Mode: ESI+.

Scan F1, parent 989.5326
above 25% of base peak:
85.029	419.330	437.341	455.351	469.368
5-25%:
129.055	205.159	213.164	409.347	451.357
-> Likely formula C49H80O20 ([M+H]+, ion C49H81O20+). (p = 0.98). tR 6.3 min.
Peak formulas, by exact mass: m/z 469.368 C31H49O3+; m/z 455.351 C30H47O3+; m/z 451.357 C31H47O2+; m/z 437.341 C30H45O2+; m/z 419.330 C30H43O+; m/z 409.347 C29H45O+; m/z 213.164 C16H21+; m/z 205.159 C14H21O+; m/z 129.055 C6H9O3+; m/z 85.029 C4H5O2+

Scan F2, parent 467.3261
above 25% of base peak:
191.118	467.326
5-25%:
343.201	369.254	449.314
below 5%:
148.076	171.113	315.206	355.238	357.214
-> Ion formula C29H43N2O3+; adduct and structure open. Class: Lupin alkaloids. (p = 0.95). tR 6.1 min.
Peak formulas, by exact mass: m/z 467.326 C29H43N2O3+ (precursor); m/z 449.314 C29H41N2O2+ (H2O lost); m/z 369.254 C23H33N2O2+ (C6H10O lost); m/z 343.201 C20H27N2O3+; m/z 315.206 C19H27N2O2+; m/z 191.118 C11H15N2O+

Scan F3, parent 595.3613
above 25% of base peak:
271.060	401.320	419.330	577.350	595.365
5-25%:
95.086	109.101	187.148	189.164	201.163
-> Best ion formula, uncertain: C36H51O7+. (p = 0.82). tR 6.1 min.
Peak formulas, by exact mass: m/z 595.365 C36H51O7+ (precursor); m/z 577.350 C36H49O6+ (H2O lost); m/z 419.330 C30H43O+; m/z 401.320 C30H41+; m/z 271.060 C15H11O5+; m/z 201.163 C15H21+; m/z 189.164 C14H21+; m/z 187.148 C14H19+; m/z 109.101 C8H13+; m/z 95.086 C7H11+

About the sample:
Source: Thermopsis montana
Mass spectrometer: Orbitrap Fusion
Setting: botanical garden, adult live plants
Project: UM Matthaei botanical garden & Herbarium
